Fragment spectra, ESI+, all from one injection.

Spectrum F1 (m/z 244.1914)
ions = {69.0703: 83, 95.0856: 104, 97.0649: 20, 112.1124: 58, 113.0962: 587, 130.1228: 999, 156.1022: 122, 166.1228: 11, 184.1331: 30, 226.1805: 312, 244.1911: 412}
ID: Ion C13H26NO3+, likely [M+H]+ of C13H25NO3; structure open. It comes off at 4.8 min.
Peak assignments: 69.0703 C5H9+ loss of C8H17NO3; 95.0856 C7H11+ loss of C6H15NO3; 112.1124 C7H14N+ loss of C6H12O3; 113.0962 C7H13O+ loss of C6H13NO2; 130.1228 C7H16NO+ loss of C6H10O2; 156.1022 C8H14NO2+ loss of C5H12O; 226.1805 C13H24NO2+ loss of H2O; 244.1911 precursor
Candidates for C13H25NO3 [M+H]+, with the chance of each: 50% 6-hydroxy-N-(6-oxoheptyl)hexanamide, CC(=O)CCCCCNC(=O)CCCCCO; 50% something else

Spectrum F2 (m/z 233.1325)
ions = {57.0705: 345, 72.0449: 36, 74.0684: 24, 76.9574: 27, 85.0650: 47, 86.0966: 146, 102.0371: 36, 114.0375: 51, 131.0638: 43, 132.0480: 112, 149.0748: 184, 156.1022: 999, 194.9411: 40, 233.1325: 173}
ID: Ion C10H21N2O2S+, likely [M+H]+ of C10H20N2O2S; structure open. Class: Carboxylic acids and derivatives. It comes off at 5.3 min.
Peak assignments: 57.0705 C4H9+ loss of C6H12N2O2S; 85.0650 C5H9O+ loss of C5H12N2OS; 86.0966 C5H12N+ loss of C5H9NO2S; 114.0375 C5H8NS+ loss of C5H13NO2; 131.0638 C5H11N2S+ loss of C5H10O2; 132.0480 C5H10NOS+ loss of C5H11NO; 149.0748 C5H13N2OS+ loss of C5H8O; 156.1022 C8H14NO2+ loss of C2H7NS; 233.1325 precursor
Candidates for C10H20N2O2S [M+H]+, with the chance of each: 15% CCC(C)C(=O)NCCC(=O)NCCS (in silico); 85% something else

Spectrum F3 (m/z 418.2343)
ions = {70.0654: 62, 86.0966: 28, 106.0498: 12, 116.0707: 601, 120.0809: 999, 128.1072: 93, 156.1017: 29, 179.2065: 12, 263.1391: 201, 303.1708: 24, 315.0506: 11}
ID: Ion C22H32N3O5+, likely [M+H]+ of C22H31N3O5; structure open. It comes off at 5.5 min.
Peak assignments: 70.0654 C4H8N+; 116.0707 C5H10NO2+; 120.0809 C8H10N+; 128.1072 C7H14NO+; 263.1391 C14H19N2O3+ loss of C8H13NO2
Candidates for C22H31N3O5 [M+H]+, with the chance of each: 11% CCC(C)C(NC(C)=O)C(=O)NC(Cc1ccccc1)C(=O)N1CCCC1C(=O)O (in silico); 10% CC(=O)NC(CC(C)C)C(=O)NC(Cc1ccccc1)C(=O)N1CCCC1C(=O)O (in silico); 79% something else

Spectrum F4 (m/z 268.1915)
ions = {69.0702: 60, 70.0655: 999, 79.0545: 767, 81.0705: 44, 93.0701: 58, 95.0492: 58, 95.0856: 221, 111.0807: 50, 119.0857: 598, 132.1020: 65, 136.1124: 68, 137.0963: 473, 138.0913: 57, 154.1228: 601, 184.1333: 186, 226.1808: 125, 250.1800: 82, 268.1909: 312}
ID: Composition C15H26NO3+; not identified further. It comes off at 5.6 min.
Peak assignments: 69.0702 C5H9+ loss of C10H17NO3; 70.0655 C4H8N+ loss of C11H18O3; 79.0545 C6H7+ loss of C9H19NO3; 81.0705 C6H9+ loss of C9H17NO3; 93.0701 C7H9+ loss of C8H17NO3; 95.0492 C6H7O+ loss of C9H19NO2; 95.0856 C7H11+ loss of C8H15NO3; 111.0807 C7H11O+ loss of C8H15NO2; 119.0857 C9H11+ loss of C6H15NO3; 132.1020 C6H14NO2+ loss of C9H12O; 136.1124 C9H14N+ loss of C6H12O3; 137.0963 C9H13O+ loss of C6H13NO2; 138.0913 C8H12NO+ loss of C7H14O2; 154.1228 C9H16NO+ loss of C6H10O2; 184.1333 C10H18NO2+ loss of C5H8O; 226.1808 C13H24NO2+ loss of C2H2O; 250.1800 C15H24NO2+ loss of H2O; 268.1909 precursor

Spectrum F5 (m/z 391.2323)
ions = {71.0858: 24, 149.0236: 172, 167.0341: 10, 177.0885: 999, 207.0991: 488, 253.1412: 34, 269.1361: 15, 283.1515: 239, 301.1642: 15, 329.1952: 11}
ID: Level 2: Hexa(methoxymethyl)melamine | C15H30N6O6 | [M+H]+ | COCN(COC)c1nc(N(COC)COC)nc(N(COC)COC)n1. Belongs to Organic nitrogen compounds > Organonitrogen compounds. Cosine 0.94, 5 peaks. It comes off at 5.8 min.
Peak assignments: 177.0885 C7H9N6+; 207.0991 C8H11N6O+ loss of C7H20O5

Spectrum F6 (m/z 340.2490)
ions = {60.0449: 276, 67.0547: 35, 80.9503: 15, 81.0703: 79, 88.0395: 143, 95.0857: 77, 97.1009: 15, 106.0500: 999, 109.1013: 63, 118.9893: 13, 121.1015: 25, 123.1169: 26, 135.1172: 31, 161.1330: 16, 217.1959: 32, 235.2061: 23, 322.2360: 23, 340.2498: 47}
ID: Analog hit: 3-hydroxylauroyl serine | CCCCCCCCCC(O)CC(=O)NC(CO)C(=O)O | [M+H-H2O]+ | delta +54.0470 | +C4H6. 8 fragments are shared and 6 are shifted. Ion formula C19H34NO4+. The scaffold is a hypothesis. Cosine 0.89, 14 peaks. It comes off at 6.0 min.
Peak assignments: 60.0449 C2H6NO+; 67.0547 C5H7+; 81.0703 C6H9+; 88.0395 C3H6NO2+; 95.0857 C7H11+; 97.1009 C7H13+; 106.0500 C3H8NO3+; 109.1013 C8H13+; 121.1015 C9H13+; 123.1169 C9H15+; 135.1172 C10H15+; 161.1330 C12H17+ loss of C7H17NO4; 217.1959 C16H25+ loss of C3H9NO4; 235.2061 C16H27O+ loss of C3H7NO3; 340.2498 precursor

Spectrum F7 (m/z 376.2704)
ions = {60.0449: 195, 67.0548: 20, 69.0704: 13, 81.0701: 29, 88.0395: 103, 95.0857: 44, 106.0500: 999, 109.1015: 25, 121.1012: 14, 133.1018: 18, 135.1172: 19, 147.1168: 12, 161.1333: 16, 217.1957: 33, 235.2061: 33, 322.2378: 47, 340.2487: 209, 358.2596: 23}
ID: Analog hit: 3-hydroxyhexadecanoyl serine | CCCCCCCCCCCCCC(O)CC(=O)NC(CO)C(=O)O | [M+H]+ | delta +15.9949 | +O. (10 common, 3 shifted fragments) Ion C19H38NO6+, neutral C19H37NO6. Most simply an extra oxygen (hydroxylated or oxidized form), position undetermined. Treat the relationship as a lead only. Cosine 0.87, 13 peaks. It comes off at 6.0 min.
Peak assignments: 60.0449 C2H6NO+; 67.0548 C5H7+; 69.0704 C5H9+; 81.0701 C6H9+; 88.0395 C3H6NO2+; 95.0857 C7H11+; 106.0500 C3H8NO3+; 109.1015 C8H13+; 121.1012 C9H13+; 135.1172 C10H15+; 235.2061 C16H27O+ loss of C3H11NO5; 340.2487 C19H34NO4+ loss of 2 H2O; 358.2596 C19H36NO5+ loss of H2O

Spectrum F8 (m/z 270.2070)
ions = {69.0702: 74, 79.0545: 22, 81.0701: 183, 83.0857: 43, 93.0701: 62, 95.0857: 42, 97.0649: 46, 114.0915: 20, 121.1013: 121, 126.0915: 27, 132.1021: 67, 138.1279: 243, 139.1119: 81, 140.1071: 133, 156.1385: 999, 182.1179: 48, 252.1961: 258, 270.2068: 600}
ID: Composition C15H28NO3+; not identified further. It comes off at 6.0 min.
Peak assignments: 69.0702 C5H9+; 81.0701 C6H9+ loss of C9H19NO3; 83.0857 C6H11+ loss of C9H17NO3; 93.0701 C7H9+ loss of C8H19NO3; 95.0857 C7H11+ loss of C8H17NO3; 97.0649 C6H9O+ loss of C9H19NO2; 121.1013 C9H13+ loss of C6H15NO3; 132.1021 C6H14NO2+ loss of C9H14O; 138.1279 C9H16N+ loss of C6H12O3; 139.1119 C9H15O+ loss of C6H13NO2; 140.1071 C8H14NO+ loss of C7H14O2; 156.1385 C9H18NO+ loss of C6H10O2; 182.1179 C10H16NO2+ loss of C5H12O; 252.1961 C15H26NO2+ loss of H2O; 270.2068 precursor

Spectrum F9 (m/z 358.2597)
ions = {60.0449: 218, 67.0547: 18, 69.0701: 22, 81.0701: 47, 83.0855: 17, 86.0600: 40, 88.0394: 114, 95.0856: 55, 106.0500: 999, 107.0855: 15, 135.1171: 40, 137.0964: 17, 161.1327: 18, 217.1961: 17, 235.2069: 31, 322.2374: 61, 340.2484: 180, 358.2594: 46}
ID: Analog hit: 3-hydroxyhexadecanoyl serine | CCCCCCCCCCCCCC(O)CC(=O)NC(CO)C(=O)O | [M+H]+ | delta -2.0157 | -H2. 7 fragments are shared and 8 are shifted. That gives C19H35NO5 ([M+H]+). Probably two fewer hydrogens (one more ring or double bond); the site is not known. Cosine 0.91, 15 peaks. It comes off at 6.0 min.
Peak assignments: 60.0449 C2H6NO+; 67.0547 C5H7+; 69.0701 C5H9+; 81.0701 C6H9+; 83.0855 C6H11+; 88.0394 C3H6NO2+; 95.0856 C7H11+; 106.0500 C3H8NO3+; 107.0855 C8H11+; 135.1171 C10H15+; 161.1327 C12H17+ loss of C7H19NO5; 217.1961 C16H25+ loss of C3H11NO5; 235.2069 C16H27O+ loss of C3H9NO4; 322.2374 C19H32NO3+ loss of 2 H2O; 340.2484 C19H34NO4+ loss of H2O; 358.2594 precursor

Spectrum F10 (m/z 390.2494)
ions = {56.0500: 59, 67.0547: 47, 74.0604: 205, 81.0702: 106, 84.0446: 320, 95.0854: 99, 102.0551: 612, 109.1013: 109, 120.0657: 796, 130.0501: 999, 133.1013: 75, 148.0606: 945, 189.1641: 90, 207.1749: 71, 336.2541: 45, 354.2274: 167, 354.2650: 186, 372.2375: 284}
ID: Ion C19H36NO7+, likely [M+H]+ of C19H35NO7; structure open. Class: Carboxylic acids and derivatives. It comes off at 6.0 min.
Peak assignments: 56.0500 C3H6N+; 67.0547 C5H7+; 74.0604 C3H8NO+; 81.0702 C6H9+; 84.0446 C4H6NO+; 95.0854 C7H11+; 102.0551 C4H8NO2+; 109.1013 C8H13+; 120.0657 C4H10NO3+; 130.0501 C5H8NO3+; 133.1013 C10H13+; 148.0606 C5H10NO4+; 189.1641 C14H21+; 207.1749 C14H23O+ loss of C5H13NO6; 354.2274 C19H32NO5+ loss of 2 H2O; 372.2375 C19H34NO6+ loss of H2O
Candidates for C19H35NO7 [M+H]+, with the chance of each: 8% CC(O)CCCCCCCCCC(O)CC(=O)NC(CCC(=O)O)C(=O)O (in silico); 6% CCCC(O)CCCCCCCC(O)CC(=O)NC(CCC(=O)O)C(=O)O (in silico); 86% something else

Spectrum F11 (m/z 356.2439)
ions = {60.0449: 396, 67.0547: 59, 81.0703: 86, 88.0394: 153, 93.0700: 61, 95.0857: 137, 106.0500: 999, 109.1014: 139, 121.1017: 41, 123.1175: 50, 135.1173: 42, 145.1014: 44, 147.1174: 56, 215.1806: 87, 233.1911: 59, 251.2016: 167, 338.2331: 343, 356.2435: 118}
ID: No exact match. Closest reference: 3-hydroxyhexadecanoyl serine, CCCCCCCCCCCCCC(O)CC(=O)NC(CO)C(=O)O ([M+H]+ 360.2744), shifted by -4.0313 (-H4). 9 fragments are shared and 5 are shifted. That gives C19H33NO5 ([M+H]+). Reads as four fewer hydrogens (two more double bonds or rings). The link is tentative. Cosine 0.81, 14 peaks. It comes off at 6.0 min.
Peak assignments: 60.0449 C2H6NO+; 67.0547 C5H7+; 81.0703 C6H9+; 88.0394 C3H6NO2+; 93.0700 C7H9+; 95.0857 C7H11+; 106.0500 C3H8NO3+; 109.1014 C8H13+; 121.1017 C9H13+; 123.1175 C9H15+; 135.1173 C10H15+; 145.1014 C11H13+; 215.1806 C16H23+ loss of C3H11NO5; 233.1911 C16H25O+ loss of C3H9NO4; 338.2331 C19H32NO4+ loss of H2O; 356.2435 precursor

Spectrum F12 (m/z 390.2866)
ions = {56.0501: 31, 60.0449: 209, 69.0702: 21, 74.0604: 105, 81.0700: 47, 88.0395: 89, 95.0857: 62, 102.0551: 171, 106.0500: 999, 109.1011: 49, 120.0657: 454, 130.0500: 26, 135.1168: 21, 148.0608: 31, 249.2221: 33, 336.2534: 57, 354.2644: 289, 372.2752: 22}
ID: Level 3: related to the [M+H]+ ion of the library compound, CCCCCCCCCCCCCCCC(=O)NC(CCO)C(=O)O, with +O2 (+31.9898 Da). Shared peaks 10, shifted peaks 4. Likely C20H39NO6, observed as [M+H]+. The scaffold is a hypothesis. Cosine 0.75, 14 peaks. It comes off at 6.3 min.
Peak assignments: 56.0501 C3H6N+; 69.0702 C5H9+; 74.0604 C3H8NO+; 81.0700 C6H9+; 88.0395 C3H6NO2+; 95.0857 C7H11+; 102.0551 C4H8NO2+; 106.0500 C3H8NO3+; 109.1011 C8H13+; 120.0657 C4H10NO3+; 354.2644 C20H36NO4+ loss of 2 H2O; 372.2752 C20H38NO5+ loss of H2O

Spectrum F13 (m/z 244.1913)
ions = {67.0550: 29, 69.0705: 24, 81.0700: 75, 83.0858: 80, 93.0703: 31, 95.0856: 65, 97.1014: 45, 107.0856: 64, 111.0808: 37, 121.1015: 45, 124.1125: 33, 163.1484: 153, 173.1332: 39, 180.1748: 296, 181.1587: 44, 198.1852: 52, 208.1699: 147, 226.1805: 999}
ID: Ion C13H26NO3+, likely [M+H]+ of C13H25NO3; structure open. Class: Fatty Acyls. It comes off at 6.5 min.
Peak assignments: 81.0700 C6H9+ loss of C7H17NO3; 83.0858 C6H11+ loss of C7H15NO3; 95.0856 C7H11+ loss of C6H15NO3; 97.1014 C7H13+ loss of C6H13NO3; 107.0856 C8H11+ loss of C5H15NO3; 121.1015 C9H13+ loss of C4H13NO3; 163.1484 C12H19+ loss of CH7NO3; 180.1748 C12H22N+ loss of CH2O2 + H2O; 181.1587 C12H21O+ loss of CH5NO2; 198.1852 C12H24NO+ loss of CH2O2; 208.1699 C13H22NO+ loss of 2 H2O; 226.1805 C13H24NO2+ loss of H2O
Candidates for C13H25NO3 [M+H]+, with the chance of each: 21% 13-amino-13-oxotridecanoic acid, NC(=O)CCCCCCCCCCCC(=O)O (in silico); 79% something else

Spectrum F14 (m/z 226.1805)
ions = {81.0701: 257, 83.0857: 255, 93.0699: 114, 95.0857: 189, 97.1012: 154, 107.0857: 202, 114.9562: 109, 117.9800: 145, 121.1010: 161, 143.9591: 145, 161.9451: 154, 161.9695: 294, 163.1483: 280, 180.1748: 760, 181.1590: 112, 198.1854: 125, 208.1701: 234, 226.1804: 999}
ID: Composition C13H24NO2+; not identified further. It comes off at 6.5 min.
Peak assignments: 81.0701 C6H9+ loss of C7H15NO2; 83.0857 C6H11+ loss of C7H13NO2; 93.0699 C7H9+ loss of C6H15NO2; 95.0857 C7H11+ loss of C6H13NO2; 97.1012 C7H13+ loss of C6H11NO2; 107.0857 C8H11+ loss of C5H13NO2; 121.1010 C9H13+ loss of C4H11NO2; 163.1483 C12H19+ loss of CH5NO2; 180.1748 C12H22N+ loss of CH2O2; 181.1590 C12H21O+ loss of CH3NO; 198.1854 C12H24NO+ loss of CO; 208.1701 C13H22NO+ loss of H2O; 226.1804 precursor
Candidates, with the chance of each: 9% 13-amino-13-oxotridecanoic acid, NC(=O)CCCCCCCCCCCC(=O)O as [M+H-H2O]+ (in silico); 5% azacyclotetradecane-2,14-dione, O=C1CCCCCCCCCCCC(=O)N1 as [M+H]+; 86% something else

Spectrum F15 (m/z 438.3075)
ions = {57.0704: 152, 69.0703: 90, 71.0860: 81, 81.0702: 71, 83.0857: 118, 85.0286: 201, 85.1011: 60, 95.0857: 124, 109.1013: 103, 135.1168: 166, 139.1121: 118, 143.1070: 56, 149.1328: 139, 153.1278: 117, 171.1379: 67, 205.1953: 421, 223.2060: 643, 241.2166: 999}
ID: Ion C21H44NO8+, likely [M+NH4]+ of C21H40O8; structure open. Class: Fatty Acyls. It comes off at 7.3 min.
Peak assignments: 57.0704 C4H9+; 69.0703 C5H9+; 71.0860 C5H11+; 81.0702 C6H9+; 83.0857 C6H11+; 85.0286 C4H5O2+; 85.1011 C6H13+; 95.0857 C7H11+; 109.1013 C8H13+; 135.1168 C10H15+; 139.1121 C9H15O+; 143.1070 C8H15O2+; 149.1328 C11H17+; 153.1278 C10H17O+; 171.1379 C10H19O2+; 205.1953 C15H25+; 223.2060 C15H27O+; 241.2166 C15H29O2+ loss of C6H15NO6

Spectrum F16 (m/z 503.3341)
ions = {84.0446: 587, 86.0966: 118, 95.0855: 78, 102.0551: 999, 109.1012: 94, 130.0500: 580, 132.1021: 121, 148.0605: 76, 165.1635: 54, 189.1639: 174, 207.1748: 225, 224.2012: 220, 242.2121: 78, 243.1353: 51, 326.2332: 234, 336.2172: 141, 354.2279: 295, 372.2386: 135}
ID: Ion C25H47N2O8+, likely [M+H]+ of C25H46N2O8; structure open. Class: Carboxylic acids and derivatives. It comes off at 7.3 min.
Peak assignments: 84.0446 C4H6NO+; 86.0966 C5H12N+; 95.0855 C7H11+; 102.0551 C4H8NO2+; 109.1012 C8H13+; 130.0500 C5H8NO3+; 132.1021 C6H14NO2+; 148.0605 C5H10NO4+; 165.1635 C12H21+; 189.1639 C14H21+; 207.1748 C14H23O+; 224.2012 C14H26NO+; 242.2121 C14H28NO2+; 243.1353 C11H19N2O4+; 326.2332 C18H32NO4+ loss of C7H15NO4; 354.2279 C19H32NO5+ loss of C6H15NO3; 372.2386 C19H34NO6+ loss of C6H13NO2

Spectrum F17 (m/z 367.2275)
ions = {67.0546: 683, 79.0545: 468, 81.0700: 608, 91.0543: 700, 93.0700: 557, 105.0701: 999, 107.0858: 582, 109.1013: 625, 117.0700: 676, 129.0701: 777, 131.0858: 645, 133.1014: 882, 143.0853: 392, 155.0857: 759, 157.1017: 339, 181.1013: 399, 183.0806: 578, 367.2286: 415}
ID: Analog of Resibufogenin (CC12CCC(O)CC1CCC1C2CCC2(C)C(c3ccc(=O)oc3)CC3OC312); mass difference -18.0106, -H2O. (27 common, 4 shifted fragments) Ion formula C24H31O3+. The formula is firmer than the structure. It comes off at 7.7 min.
Peak assignments: 67.0546 C5H7+; 79.0545 C6H7+; 81.0700 C6H9+; 91.0543 C7H7+; 93.0700 C7H9+; 105.0701 C8H9+; 107.0858 C8H11+; 109.1013 C8H13+; 117.0700 C9H9+; 129.0701 C10H9+; 131.0858 C10H11+; 133.1014 C10H13+; 143.0853 C11H11+; 157.1017 C12H13+; 183.0806 C13H11O+ loss of C11H20O2; 367.2286 precursor

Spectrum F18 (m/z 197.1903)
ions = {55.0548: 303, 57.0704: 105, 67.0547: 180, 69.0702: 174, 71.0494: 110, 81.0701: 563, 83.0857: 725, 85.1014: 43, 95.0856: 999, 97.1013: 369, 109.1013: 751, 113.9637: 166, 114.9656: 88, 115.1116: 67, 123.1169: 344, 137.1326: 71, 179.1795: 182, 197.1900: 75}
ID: Composition C13H25O+; not identified further. It comes off at 7.8 min.
Peak assignments: 55.0548 C4H7+ loss of C9H18O; 57.0704 C4H9+ loss of C9H16O; 67.0547 C5H7+ loss of C8H18O; 69.0702 C5H9+ loss of C8H16O; 71.0494 C4H7O+ loss of C9H18; 81.0701 C6H9+ loss of C7H16O; 83.0857 C6H11+ loss of C7H14O; 85.1014 C6H13+ loss of C7H12O; 95.0856 C7H11+ loss of C6H14O; 97.1013 C7H13+ loss of C6H12O; 109.1013 C8H13+ loss of C5H12O; 115.1116 C7H15O+ loss of C6H10; 123.1169 C9H15+ loss of C4H10O; 137.1326 C10H17+ loss of C3H8O; 179.1795 C13H23+ loss of H2O; 197.1900 precursor

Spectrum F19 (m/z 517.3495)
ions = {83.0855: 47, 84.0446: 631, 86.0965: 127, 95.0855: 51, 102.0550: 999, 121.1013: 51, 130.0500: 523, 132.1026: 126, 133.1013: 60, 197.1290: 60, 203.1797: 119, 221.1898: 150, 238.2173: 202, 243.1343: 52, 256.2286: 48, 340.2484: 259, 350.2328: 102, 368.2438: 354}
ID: Ion C26H49N2O8+, likely [M+H]+ of C26H48N2O8; structure open. Class: Carboxylic acids and derivatives. It comes off at 7.8 min.
Peak assignments: 83.0855 C6H11+; 84.0446 C4H6NO+; 86.0965 C5H12N+; 95.0855 C7H11+; 102.0550 C4H8NO2+; 121.1013 C9H13+; 130.0500 C5H8NO3+; 132.1026 C6H14NO2+; 133.1013 C10H13+; 197.1290 C10H17N2O2+; 203.1797 C15H23+; 221.1898 C15H25O+; 238.2173 C15H28NO+; 243.1343 C11H19N2O4+; 256.2286 C15H30NO2+; 340.2484 C19H34NO4+ loss of C7H15NO4; 368.2438 C20H34NO5+ loss of C6H15NO3

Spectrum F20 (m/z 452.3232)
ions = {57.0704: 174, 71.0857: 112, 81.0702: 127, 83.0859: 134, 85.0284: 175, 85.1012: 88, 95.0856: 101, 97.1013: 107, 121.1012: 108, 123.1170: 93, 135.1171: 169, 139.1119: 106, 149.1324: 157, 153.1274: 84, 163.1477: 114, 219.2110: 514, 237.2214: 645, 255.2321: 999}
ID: Ion C22H46NO8+, likely [M+NH4]+ of C22H42O8; structure open. Class: Fatty Acyls. It comes off at 8.0 min.
Peak assignments: 57.0704 C4H9+; 71.0857 C5H11+; 81.0702 C6H9+; 83.0859 C6H11+; 85.0284 C4H5O2+; 85.1012 C6H13+; 95.0856 C7H11+; 97.1013 C7H13+; 121.1012 C9H13+; 123.1170 C9H15+; 135.1171 C10H15+; 139.1119 C9H15O+; 149.1324 C11H17+; 153.1274 C10H17O+; 163.1477 C12H19+; 219.2110 C16H27+; 237.2214 C16H29O+; 255.2321 C16H31O2+ loss of C6H15NO6

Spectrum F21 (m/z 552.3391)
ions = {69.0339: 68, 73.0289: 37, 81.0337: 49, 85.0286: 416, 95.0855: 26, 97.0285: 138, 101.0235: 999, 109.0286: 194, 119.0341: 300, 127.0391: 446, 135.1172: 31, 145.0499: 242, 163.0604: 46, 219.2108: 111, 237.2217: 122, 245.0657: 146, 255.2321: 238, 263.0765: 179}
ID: Ion C26H50NO11+, likely [M+NH4]+ of C26H46O11; structure open. It comes off at 8.3 min.
Peak assignments: 69.0339 C4H5O+; 81.0337 C5H5O+; 85.0286 C4H5O2+; 97.0285 C5H5O2+; 101.0235 C4H5O3+; 109.0286 C6H5O2+; 119.0341 C4H7O4+; 127.0391 C6H7O3+; 145.0499 C6H9O4+; 163.0604 C6H11O5+; 219.2108 C16H27+; 237.2217 C16H29O+; 245.0657 C10H13O7+; 255.2321 C16H31O2+; 263.0765 C10H15O8+

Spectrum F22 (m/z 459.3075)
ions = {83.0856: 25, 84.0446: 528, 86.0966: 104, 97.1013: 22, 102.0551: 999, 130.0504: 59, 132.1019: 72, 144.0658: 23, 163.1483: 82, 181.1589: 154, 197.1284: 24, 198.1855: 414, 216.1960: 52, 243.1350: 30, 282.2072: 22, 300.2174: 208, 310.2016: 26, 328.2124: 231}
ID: Ion C23H43N2O7+, likely [M+H]+ of C23H42N2O7; structure open. Class: Carboxylic acids and derivatives. It comes off at 8.7 min.
Peak assignments: 84.0446 C4H6NO+; 86.0966 C5H12N+; 102.0551 C4H8NO2+; 130.0504 C5H8NO3+; 132.1019 C6H14NO2+; 163.1483 C12H19+; 181.1589 C12H21O+; 198.1855 C12H24NO+; 216.1960 C12H26NO2+; 300.2174 C16H30NO4+ loss of C7H13NO3; 328.2124 C17H30NO5+ loss of C6H13NO2

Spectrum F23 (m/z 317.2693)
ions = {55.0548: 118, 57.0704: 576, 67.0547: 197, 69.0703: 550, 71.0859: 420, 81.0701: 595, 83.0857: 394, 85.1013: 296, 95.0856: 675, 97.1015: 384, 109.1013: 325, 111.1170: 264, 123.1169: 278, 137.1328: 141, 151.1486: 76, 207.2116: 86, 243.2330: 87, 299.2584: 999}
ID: Composition C18H37O4+; not identified further. Class: Glycerolipids. It comes off at 8.9 min.
Peak assignments: 55.0548 C4H7+; 57.0704 C4H9+; 67.0547 C5H7+; 69.0703 C5H9+; 71.0859 C5H11+; 81.0701 C6H9+; 83.0857 C6H11+; 85.1013 C6H13+; 95.0856 C7H11+; 97.1015 C7H13+; 109.1013 C8H13+; 111.1170 C8H15+; 123.1169 C9H15+ loss of C9H22O4; 137.1328 C10H17+ loss of C8H20O4; 151.1486 C11H19+ loss of C7H18O4; 207.2116 C15H27+ loss of C3H10O4; 243.2330 C15H31O2+ loss of C3H6O2; 299.2584 C18H35O3+ loss of H2O

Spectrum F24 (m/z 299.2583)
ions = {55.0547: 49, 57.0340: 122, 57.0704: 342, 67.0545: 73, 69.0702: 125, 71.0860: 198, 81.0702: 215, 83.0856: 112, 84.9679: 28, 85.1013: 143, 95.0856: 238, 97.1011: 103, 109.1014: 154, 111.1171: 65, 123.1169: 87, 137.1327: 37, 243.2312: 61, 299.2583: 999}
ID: Composition C18H35O3+; not identified further. Class: Glycerolipids. It comes off at 9.1 min.
Peak assignments: 55.0547 C4H7+; 57.0340 C3H5O+; 57.0704 C4H9+; 67.0545 C5H7+; 69.0702 C5H9+; 71.0860 C5H11+; 81.0702 C6H9+; 83.0856 C6H11+; 85.1013 C6H13+; 95.0856 C7H11+; 97.1011 C7H13+; 109.1014 C8H13+ loss of C10H22O3; 111.1171 C8H15+ loss of C10H20O3; 123.1169 C9H15+ loss of C9H20O3; 137.1327 C10H17+ loss of C8H18O3; 243.2312 C15H31O2+ loss of C3H4O; 299.2583 precursor

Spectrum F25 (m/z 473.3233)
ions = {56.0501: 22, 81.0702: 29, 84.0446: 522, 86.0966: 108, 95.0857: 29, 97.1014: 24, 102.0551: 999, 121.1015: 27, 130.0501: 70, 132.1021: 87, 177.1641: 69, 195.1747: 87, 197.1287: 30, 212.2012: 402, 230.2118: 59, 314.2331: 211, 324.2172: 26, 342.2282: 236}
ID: Ion C24H45N2O7+, likely [M+H]+ of C24H44N2O7; structure open. Class: Carboxylic acids and derivatives. It comes off at 9.2 min.
Peak assignments: 84.0446 C4H6NO+; 86.0966 C5H12N+; 102.0551 C4H8NO2+; 130.0501 C5H8NO3+; 132.1021 C6H14NO2+; 177.1641 C13H21+; 195.1747 C13H23O+; 212.2012 C13H26NO+; 230.2118 C13H28NO2+; 314.2331 C17H32NO4+ loss of C7H13NO3; 342.2282 C18H32NO5+ loss of C6H13NO2
Candidates for C24H44N2O7 [M+H]+, with the chance of each: 6% CCCCCCCCCCC(O)CC(=O)NC(CCC(=O)O)C(=O)NC(CC(C)C)C(=O)O (in silico); 4% CCCCCCCCCCC(O)CC(=O)NC(CCC(=O)O)C(=O)NC(C(=O)O)C(C)CC (in silico); 90% something else

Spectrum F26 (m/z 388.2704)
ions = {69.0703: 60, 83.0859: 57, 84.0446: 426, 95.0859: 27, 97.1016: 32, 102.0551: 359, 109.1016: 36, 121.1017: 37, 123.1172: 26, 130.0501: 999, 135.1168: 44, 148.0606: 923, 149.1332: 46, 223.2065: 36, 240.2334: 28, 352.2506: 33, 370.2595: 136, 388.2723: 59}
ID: Ion C20H38NO6+, likely [M+H]+ of C20H37NO6; structure open. Class: Carboxylic acids and derivatives. It comes off at 9.3 min.
Peak assignments: 69.0703 C5H9+; 83.0859 C6H11+; 84.0446 C4H6NO+; 102.0551 C4H8NO2+; 130.0501 C5H8NO3+; 135.1168 C10H15+; 148.0606 C5H10NO4+; 149.1332 C11H17+; 370.2595 C20H36NO5+ loss of H2O; 388.2723 precursor

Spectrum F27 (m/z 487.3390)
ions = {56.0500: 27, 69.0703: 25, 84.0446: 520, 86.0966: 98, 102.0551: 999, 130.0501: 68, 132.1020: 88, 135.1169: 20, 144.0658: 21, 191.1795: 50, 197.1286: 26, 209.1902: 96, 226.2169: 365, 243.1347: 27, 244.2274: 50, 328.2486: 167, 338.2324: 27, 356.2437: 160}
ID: Ion C25H47N2O7+, likely [M+H]+ of C25H46N2O7; structure open. Class: Carboxylic acids and derivatives. It comes off at 9.8 min.
Peak assignments: 84.0446 C4H6NO+; 86.0966 C5H12N+; 102.0551 C4H8NO2+; 130.0501 C5H8NO3+; 132.1020 C6H14NO2+; 191.1795 C14H23+; 209.1902 C14H25O+; 226.2169 C14H28NO+; 244.2274 C14H30NO2+; 328.2486 C18H34NO4+ loss of C7H13NO3; 356.2437 C19H34NO5+ loss of C6H13NO2
Candidates for C25H46N2O7 [M+H]+, with the chance of each: 13% Gageotetrin A, CCC(C)CCCCCCCC(O)CC(=O)NC(CCC(=O)O)C(=O)NC(CC(C)C)C(=O)O; 6% CCCCCCCCCCCC(O)CC(=O)NC(CCC(=O)O)C(=O)NC(CC(C)C)C(=O)O (in silico); 3% CCCCCCCCCCCC(O)CC(=O)NC(CCC(=O)O)C(=O)NC(C(=O)O)C(C)CC (in silico); 78% something else

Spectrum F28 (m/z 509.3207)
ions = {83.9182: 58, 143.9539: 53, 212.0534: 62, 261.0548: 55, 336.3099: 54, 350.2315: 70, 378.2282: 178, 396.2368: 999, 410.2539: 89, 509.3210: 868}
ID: Ion C25H46N2NaO7+, likely [M+Na]+ of C25H46N2O7; structure open. Class: Carboxylic acids and derivatives. It comes off at 9.8 min.
Peak assignments: 212.0534 C7H11NNaO5+; 509.3210 precursor
Candidates for C25H46N2O7 [M+Na]+, with the chance of each: 14% Gageotetrin A, CCC(C)CCCCCCCC(O)CC(=O)NC(CCC(=O)O)C(=O)NC(CC(C)C)C(=O)O; 9% CCCCCCCCCCCC(O)CC(=O)NC(CCC(=O)O)C(=O)NC(C(=O)O)C(C)CC (in silico); 5% CCCCCCCCCCCC(O)CC(=O)NC(CCC(=O)O)C(=O)NC(CC(C)C)C(=O)O (in silico); 72% something else

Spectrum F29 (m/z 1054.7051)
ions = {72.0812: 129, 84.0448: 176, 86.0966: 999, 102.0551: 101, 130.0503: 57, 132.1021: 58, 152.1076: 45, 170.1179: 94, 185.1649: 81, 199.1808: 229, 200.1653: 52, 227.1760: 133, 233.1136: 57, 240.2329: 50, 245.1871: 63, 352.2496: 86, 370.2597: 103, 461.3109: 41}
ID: Composition C53H96N7O14+; not identified further. Another ion of the same compound would help confirm this. It comes off at 10.1 min.
Peak assignments: 72.0812 C4H10N+; 84.0448 C4H6NO+; 86.0966 C5H12N+; 102.0551 C4H8NO2+; 130.0503 C5H8NO3+; 132.1021 C6H14NO2+; 152.1076 C9H14NO+; 170.1179 C9H16NO2+; 185.1649 C10H21N2O+; 199.1808 C11H23N2O+; 200.1653 C11H22NO2+; 227.1760 C12H23N2O2+; 233.1136 C9H17N2O5+; 240.2329 C15H30NO+; 245.1871 C12H25N2O3+

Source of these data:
Source given for the study: AH 48
Instrument: Q Exactive
Study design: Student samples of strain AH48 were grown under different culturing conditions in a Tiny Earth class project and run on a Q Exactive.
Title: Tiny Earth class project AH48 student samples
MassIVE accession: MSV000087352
